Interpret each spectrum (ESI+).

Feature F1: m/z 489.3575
69.0700, int 60 = C5H9+
91.8699, int 55
95.0858, int 129 = C7H11+
97.0640, int 57 = C6H9O+
113.0961, int 1000 = C7H13O+
131.0841, int 53
139.1120, int 76 = C9H15O+
149.0965, int 77 = C10H13O+
163.1111, int 60 = C11H15O+
167.1066, int 97 = C10H15O2+
185.1168, int 151 = C10H17O3+
297.2226, int 64
316.0470, int 55
Result: Ion formula C30H49O5+; adduct and structure open. Likely class: Steroids and steroid derivatives. Confidence 1.00. Elutes at 356 s.

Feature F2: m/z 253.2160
55.0547, int 432 = C4H7+
57.0704, int 191 = C4H9+
67.0545, int 536 = C5H7+
69.0702, int 861 = C5H9+
79.0544, int 207 = C6H7+
81.0700, int 1000 = C6H9+
83.0856, int 792 = C6H11+
93.0699, int 383 = C7H9+
95.0855, int 925 = C7H11+
97.0648, int 166 = C6H9O+
97.1012, int 592 = C7H13+
105.0699, int 181 = C8H9+
107.0855, int 315 = C8H11+
109.1012, int 467 = C8H13+
111.0804, int 176 = C7H11O+
111.1167, int 202 = C8H15+
119.0854, int 233 = C9H11+
121.1011, int 803 = C9H13+
123.1167, int 251 = C9H15+
133.1011, int 378 = C10H13+
135.1167, int 735 = C10H15+
137.1322, int 175 = C10H17+
147.1167, int 333
149.1324, int 161 = C11H17+
161.1324, int 264
217.1951, int 515 = C16H25+
235.2056, int 359 = C16H27O+
253.2165, int 580 = C16H29O2+ (precursor)
Result: Ion formula C16H29O2+; adduct and structure open. Confidence 1.00. Elutes at 364 s.

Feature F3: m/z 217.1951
55.0547, int 38 = C4H7+
57.0704, int 31 = C4H9+
67.0545, int 94 = C5H7+
69.0702, int 42 = C5H9+
79.0543, int 74 = C6H7+
81.0700, int 152 = C6H9+
83.0856, int 24 = C6H11+
91.0543, int 134 = C7H7+
93.0699, int 131 = C7H9+
95.0855, int 204 = C7H11+
97.1011, int 17 = C7H13+
105.0698, int 151 = C8H9+
107.0855, int 128 = C8H11+
109.1012, int 136 = C8H13+
119.0855, int 253 = C9H11+
121.1011, int 269 = C9H13+
123.1169, int 93 = C9H15+
133.1011, int 353 = C10H13+
135.1167, int 297 = C10H15+
147.1167, int 273 = C11H15+
149.1328, int 64 = C11H17+
157.1011, int 11
158.0291, int 12
159.1171, int 11
161.1324, int 288 = C12H17+
175.1480, int 145 = C13H19+
189.1638, int 43 = C14H21+
217.1951, int 1000 = C16H25+ (precursor)
Result: Ion formula C16H25+; adduct and structure open. Confidence 1.00. Co-elutes with F2, which gives this ion as a fragment: possibly formed in the source. Elutes at 363 s.

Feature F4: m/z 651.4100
69.0702, int 58 = C5H9+
81.0700, int 28
85.0285, int 53 = C4H5O2+
95.0855, int 244 = C7H11+
97.1012, int 48 = C7H13+
107.0856, int 43 = C8H11+
109.0648, int 32
109.1012, int 52 = C8H13+
111.0440, int 30
113.0960, int 1000 = C7H13O+
119.0855, int 27
121.1011, int 78 = C9H13+
123.0805, int 76 = C8H11O+
125.0960, int 25
139.1116, int 89 = C9H15O+
141.0909, int 52 = C8H13O2+
149.0962, int 48 = C10H13O+
159.1168, int 35
163.1120, int 30
167.1067, int 118 = C10H15O2+
171.1165, int 35
173.1324, int 25
177.1272, int 28
183.1165, int 31
185.1172, int 84 = C10H17O3+
201.1273, int 30
271.2055, int 52 = C19H27O+
453.3371, int 36
Result: Ion formula C36H59O10+; adduct and structure open. Confidence 0.97. Elutes at 354 s.
Ranked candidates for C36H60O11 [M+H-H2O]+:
CC(C)(O)CCC(=O)C(C)(O)C1C(O)CC2(C)C3CC=C4C(CC(OC5OC(CO)C(O)C(O)C5O)C(O)C4(C)C)C3(C)CCC12C, p=0.10
not listed, p=0.90

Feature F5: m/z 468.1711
57.0340, int 68 = C3H5O+
61.0288, int 42 = C2H5O2+
69.0338, int 181 = C4H5O+
73.0287, int 362 = C3H5O2+
84.0445, int 147 = C4H6NO+
85.0284, int 69 = C4H5O2+
96.0443, int 25
97.0284, int 479 = C5H5O2+
98.0600, int 32
99.0440, int 37
115.0389, int 296 = C5H7O3+
126.0549, int 649 = C6H8NO2+
133.0494, int 85 = C5H9O4+
138.0549, int 807 = C7H8NO2+
143.0338, int 51 = C6H7O4+
144.0654, int 119 = C6H10NO3+
168.0655, int 362 = C8H10NO3+
186.0760, int 249 = C8H12NO4+
204.0866, int 1000 = C8H14NO5+
211.0599, int 159 = C10H11O5+
229.0704, int 20
336.1286, int 78 = C13H22NO9+
468.1713, int 33 = C18H30NO13+ (precursor)
Result: Ion formula C18H30NO13+; adduct and structure open. Confidence 0.97. Elutes at 363 s.

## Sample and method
Acquired on: Q Exactive
Preparation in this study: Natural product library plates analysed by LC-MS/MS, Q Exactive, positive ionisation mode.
This injection: material: natural product library plate; method: Q Exactive, positive mode
Study: NIH NPAC ACONN Natural Products - Q-Exactive - Positive
